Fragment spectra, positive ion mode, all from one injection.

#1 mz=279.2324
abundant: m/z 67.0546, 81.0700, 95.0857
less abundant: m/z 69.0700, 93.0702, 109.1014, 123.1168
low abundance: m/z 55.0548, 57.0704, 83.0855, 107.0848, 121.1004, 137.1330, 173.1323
The ion is C18H31O2+. Class: Fatty Acyls. (p = 1.00).
Assigned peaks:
  55.0548 C4H7+
  57.0704 C4H9+
  67.0546 C5H7+
  69.0700 C5H9+
  81.0700 C6H9+ (C12H22O2 lost)
  83.0855 C6H11+ (C12H20O2 lost)
  93.0702 C7H9+ (C11H22O2 lost)
  95.0857 C7H11+ (C11H20O2 lost)
  107.0848 C8H11+ (C10H20O2 lost)
  109.1014 C8H13+ (C10H18O2 lost)
  121.1004 C9H13+ (C9H18O2 lost)
  123.1168 C9H15+ (C9H16O2 lost)
  137.1330 C10H17+ (C8H14O2 lost)

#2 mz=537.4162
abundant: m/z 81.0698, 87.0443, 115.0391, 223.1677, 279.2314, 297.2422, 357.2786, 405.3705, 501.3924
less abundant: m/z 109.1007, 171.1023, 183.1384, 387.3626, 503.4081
Best ion formula, uncertain: C32H57O6+. (p = 0.66).
Assigned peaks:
  81.0698 C6H9+
  87.0443 C4H7O2+
  109.1007 C8H13+
  115.0391 C5H7O3+
  171.1023 C9H15O3+
  183.1384 C11H19O2+
  279.2314 C18H31O2+
  297.2422 C18H33O3+
  387.3626 C27H47O+ (C5H10O5 lost)
  501.3924 C32H53O4+ (2 H2O lost)

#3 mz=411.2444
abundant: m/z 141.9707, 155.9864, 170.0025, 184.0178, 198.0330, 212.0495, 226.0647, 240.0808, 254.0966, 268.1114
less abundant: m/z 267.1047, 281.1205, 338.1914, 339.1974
Unknown.

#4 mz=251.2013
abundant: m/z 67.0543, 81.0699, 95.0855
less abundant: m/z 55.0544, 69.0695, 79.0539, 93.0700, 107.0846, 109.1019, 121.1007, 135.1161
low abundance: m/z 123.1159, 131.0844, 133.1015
The ion is C16H27O2+. (p = 1.00).
Assigned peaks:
  55.0544 C4H7+ (C12H20O2 lost)
  67.0543 C5H7+ (C11H20O2 lost)
  69.0695 C5H9+ (C11H18O2 lost)
  79.0539 C6H7+ (C10H20O2 lost)
  81.0699 C6H9+ (C10H18O2 lost)
  93.0700 C7H9+ (C9H18O2 lost)
  95.0855 C7H11+ (C9H16O2 lost)
  107.0846 C8H11+ (C8H16O2 lost)
  109.1019 C8H13+ (C8H14O2 lost)
  121.1007 C9H13+ (C7H14O2 lost)
  123.1159 C9H15+ (C7H12O2 lost)
  131.0844 C10H11+ (C6H16O2 lost)
  133.1015 C10H13+ (C6H14O2 lost)
  135.1161 C10H15+ (C6H12O2 lost)

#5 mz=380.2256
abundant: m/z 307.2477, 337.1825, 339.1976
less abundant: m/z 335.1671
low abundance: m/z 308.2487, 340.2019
Unassigned.

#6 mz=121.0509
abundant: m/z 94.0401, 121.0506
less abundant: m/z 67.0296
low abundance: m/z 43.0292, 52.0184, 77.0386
[M+H]+ of Purine (C5H4N4); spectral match. c1ncc2nc[nH]c2n1 Isomers are not excluded. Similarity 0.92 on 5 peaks.
Assigned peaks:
  52.0184 C3H2N+ (C2H3N3 lost)
  67.0296 C3H3N2+ (C2H2N2 lost)
  94.0401 C4H4N3+ (HCN lost)
  121.0506 precursor

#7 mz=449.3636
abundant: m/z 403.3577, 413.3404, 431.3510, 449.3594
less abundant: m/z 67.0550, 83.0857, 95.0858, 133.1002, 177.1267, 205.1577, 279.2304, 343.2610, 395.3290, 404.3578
The ion is C28H49O4+. (p = 1.00).
Assigned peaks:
  67.0550 C5H7+
  83.0857 C6H11+
  95.0858 C7H11+
  133.1002 C10H13+
  177.1267 C12H17O+
  205.1577 C14H21O+
  395.3290 C28H43O+ (3 H2O lost)
  403.3577 C27H47O2+ (CH2O2 lost)
  413.3404 C28H45O2+ (2 H2O lost)
  431.3510 C28H47O3+ (H2O lost)
  449.3594 precursor
Ranked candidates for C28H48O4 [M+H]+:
  Typhasterol, CC(C)C(C)C(O)C(O)C(C)C1CCC2C3CC(=O)C4CC(O)CCC4(C)C3CCC12C (0.20)
  CC(C)C(C)CC(O)C(C)C1CCC2C3CC(=O)C4CC(O)C(O)CC4(C)C3CCC12C (0.03)
  none of these (0.77)

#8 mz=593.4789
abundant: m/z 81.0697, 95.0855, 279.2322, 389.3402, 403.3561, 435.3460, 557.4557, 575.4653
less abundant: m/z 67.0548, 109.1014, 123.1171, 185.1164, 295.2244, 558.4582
Best ion formula, uncertain: C36H65O6+. (p = 0.74).
Assigned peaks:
  67.0548 C5H7+
  81.0697 C6H9+
  95.0855 C7H11+
  109.1014 C8H13+
  123.1171 C9H15+
  185.1164 C10H17O3+
  279.2322 C18H31O2+
  389.3402 C26H45O2+
  403.3561 C27H47O2+ (C9H18O4 lost)
  435.3460 C27H47O4+ (C9H18O2 lost)
  557.4557 C36H61O4+ (2 H2O lost)
  575.4653 C36H63O5+ (H2O lost)

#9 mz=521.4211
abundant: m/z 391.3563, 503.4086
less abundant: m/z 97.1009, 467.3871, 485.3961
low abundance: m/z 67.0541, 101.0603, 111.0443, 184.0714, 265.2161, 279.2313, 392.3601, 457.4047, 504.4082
Level 4: C32H57O5+.
Assigned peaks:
  67.0541 C5H7+
  97.1009 C7H13+
  101.0603 C5H9O2+
  111.0443 C6H7O2+
  265.2161 C17H29O2+
  279.2313 C18H31O2+
  391.3563 C26H47O2+ (C6H10O3 lost)
  457.4047 C31H53O2+ (CH2O2 + H2O lost)
  467.3871 C32H51O2+ (3 H2O lost)
  503.4086 C32H55O4+ (H2O lost)

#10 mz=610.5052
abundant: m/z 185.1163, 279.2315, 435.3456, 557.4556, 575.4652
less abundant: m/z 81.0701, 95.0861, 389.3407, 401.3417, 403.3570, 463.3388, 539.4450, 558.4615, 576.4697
C36H68NO6+; most likely C36H64O6 as [M+NH4]+. No structure assigned. (p = 0.97).
Assigned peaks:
  81.0701 C6H9+
  95.0861 C7H11+
  185.1163 C10H17O3+
  279.2315 C18H31O2+
  389.3407 C26H45O2+
  403.3570 C27H47O2+
  435.3456 C27H47O4+ (C9H21NO2 lost)
  539.4450 C36H59O3+ (H9NO3 lost)
  557.4556 C36H61O4+ (2 H2O + NH3 lost)
  575.4652 C36H63O5+ (H2O + NH3 lost)

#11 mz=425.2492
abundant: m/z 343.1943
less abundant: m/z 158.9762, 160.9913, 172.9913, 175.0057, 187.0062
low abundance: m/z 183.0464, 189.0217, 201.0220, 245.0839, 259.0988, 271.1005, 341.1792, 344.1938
Unknown.

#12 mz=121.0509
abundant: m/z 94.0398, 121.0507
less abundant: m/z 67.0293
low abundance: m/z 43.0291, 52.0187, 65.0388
Putatively Purine (C5H4N4, [M+H]+): c1ncnc2[nH]cnc12. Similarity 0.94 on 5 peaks.
Assigned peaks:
  52.0187 C3H2N+ (C2H3N3 lost)
  67.0293 C3H3N2+ (C2H2N2 lost)
  94.0398 C4H4N3+ (HCN lost)
  121.0507 precursor

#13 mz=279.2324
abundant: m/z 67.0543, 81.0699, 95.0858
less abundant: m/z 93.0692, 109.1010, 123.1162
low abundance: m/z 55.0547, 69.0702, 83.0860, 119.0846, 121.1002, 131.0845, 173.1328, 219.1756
The ion is C18H31O2+. Class: Fatty Acyls. (p = 1.00).
Assigned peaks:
  55.0547 C4H7+
  67.0543 C5H7+
  69.0702 C5H9+
  81.0699 C6H9+ (C12H22O2 lost)
  83.0860 C6H11+ (C12H20O2 lost)
  93.0692 C7H9+ (C11H22O2 lost)
  95.0858 C7H11+ (C11H20O2 lost)
  109.1010 C8H13+ (C10H18O2 lost)
  119.0846 C9H11+ (C9H20O2 lost)
  121.1002 C9H13+ (C9H18O2 lost)
  123.1162 C9H15+ (C9H16O2 lost)
  131.0845 C10H11+ (C8H20O2 lost)

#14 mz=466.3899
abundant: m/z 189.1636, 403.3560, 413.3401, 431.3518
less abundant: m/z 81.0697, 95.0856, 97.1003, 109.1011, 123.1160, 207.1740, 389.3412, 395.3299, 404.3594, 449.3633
C28H52NO4+; most likely C28H48O4 as [M+NH4]+. No structure assigned. (p = 0.95).
Assigned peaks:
  81.0697 C6H9+
  95.0856 C7H11+
  97.1003 C7H13+
  109.1011 C8H13+
  123.1160 C9H15+
  189.1636 C14H21+
  207.1740 C14H23O+
  389.3412 C26H45O2+ (C2H7NO2 lost)
  395.3299 C28H43O+ (H9NO3 lost)
  403.3560 C27H47O2+ (CH5NO2 lost)
  413.3401 C28H45O2+ (2 H2O + NH3 lost)
  431.3518 C28H47O3+ (H2O + NH3 lost)
  449.3633 C28H49O4+ (NH3 lost)

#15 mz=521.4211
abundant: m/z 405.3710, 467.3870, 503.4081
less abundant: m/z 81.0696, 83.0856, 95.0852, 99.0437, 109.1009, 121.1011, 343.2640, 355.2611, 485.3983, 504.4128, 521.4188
Best ion formula, uncertain: C32H57O5+. (p = 0.83).
Assigned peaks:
  81.0696 C6H9+
  83.0856 C6H11+
  95.0852 C7H11+
  99.0437 C5H7O2+
  109.1009 C8H13+
  121.1011 C9H13+
  405.3710 C27H49O2+ (C5H8O3 lost)
  467.3870 C32H51O2+ (3 H2O lost)
  485.3983 C32H53O3+ (2 H2O lost)
  503.4081 C32H55O4+ (H2O lost)
  521.4188 precursor

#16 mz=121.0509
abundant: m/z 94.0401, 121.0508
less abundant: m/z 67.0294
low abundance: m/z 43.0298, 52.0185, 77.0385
C5H4N4, seen as [M+H]+. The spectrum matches Purine, c1ncc2nc[nH]c2n1 (MSI level 2). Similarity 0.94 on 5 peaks.
Assigned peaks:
  52.0185 C3H2N+ (C2H3N3 lost)
  67.0294 C3H3N2+ (C2H2N2 lost)
  94.0401 C4H4N3+ (HCN lost)
  121.0508 precursor

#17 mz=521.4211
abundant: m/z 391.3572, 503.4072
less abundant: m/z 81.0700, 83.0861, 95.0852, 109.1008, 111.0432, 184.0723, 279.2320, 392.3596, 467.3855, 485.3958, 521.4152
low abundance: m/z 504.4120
Level 4: C32H57O5+.
Assigned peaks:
  81.0700 C6H9+
  83.0861 C6H11+
  95.0852 C7H11+
  109.1008 C8H13+
  111.0432 C6H7O2+
  184.0723 C9H12O4+•
  279.2320 C18H31O2+
  391.3572 C26H47O2+ (C6H10O3 lost)
  503.4072 C32H55O4+ (H2O lost)
  521.4152 precursor

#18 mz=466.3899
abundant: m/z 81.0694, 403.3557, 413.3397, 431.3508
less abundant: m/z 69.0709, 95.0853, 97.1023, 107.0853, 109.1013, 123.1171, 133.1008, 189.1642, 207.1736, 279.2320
C28H52NO4+; most likely C28H48O4 as [M+NH4]+. No structure assigned. (p = 0.95).
Assigned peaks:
  81.0694 C6H9+
  95.0853 C7H11+
  107.0853 C8H11+
  109.1013 C8H13+
  123.1171 C9H15+
  133.1008 C10H13+
  189.1642 C14H21+
  207.1736 C14H23O+
  279.2320 C18H31O2+ (C10H21NO2 lost)
  403.3557 C27H47O2+ (CH5NO2 lost)
  413.3397 C28H45O2+ (2 H2O + NH3 lost)
  431.3508 C28H47O3+ (H2O + NH3 lost)

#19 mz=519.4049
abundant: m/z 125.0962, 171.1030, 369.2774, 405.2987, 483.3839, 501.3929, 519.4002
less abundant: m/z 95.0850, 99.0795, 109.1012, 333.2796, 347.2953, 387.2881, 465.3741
Unknown.

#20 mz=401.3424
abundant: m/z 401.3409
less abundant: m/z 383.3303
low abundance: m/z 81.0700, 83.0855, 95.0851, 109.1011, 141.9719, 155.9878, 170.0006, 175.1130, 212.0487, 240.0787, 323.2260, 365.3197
The ion is C27H45O2+. (p = 0.99).
Assigned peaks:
  81.0700 C6H9+
  83.0855 C6H11+
  95.0851 C7H11+
  109.1011 C8H13+
  365.3197 C27H41+ (2 H2O lost)
  383.3303 C27H43O+ (H2O lost)
  401.3409 precursor
Ranked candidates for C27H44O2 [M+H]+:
  alfacalcidol, C=C1C(=CC=C2CCCC3(C)C2CCC3C(C)CCCC(C)C)CC(O)CC1O (0.27)
  cholesta-5,7-dien-3beta,25-diol, CC(CCCC(C)(C)O)C1CCC2C3=CC=C4CC(O)CCC4(C)C3CCC21C (0.07)
  cholesta-5,7-dien-3beta,24S-diol, CC(C)C(O)CCC(C)C1CCC2C3=CC=C4CC(O)CCC4(C)C3CCC21C (0.05)
  7-Oxocholesterol, CC(C)CCCC(C)C1CCC2C3C(=O)C=C4CC(O)CCC4(C)C3CCC12C (0.04)
  none of these (0.57)

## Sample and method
Organism or sample type: Homo sapiens
Instrument: 6545 Q-TOF LC/MS
Dose: 15 uL injection
Title: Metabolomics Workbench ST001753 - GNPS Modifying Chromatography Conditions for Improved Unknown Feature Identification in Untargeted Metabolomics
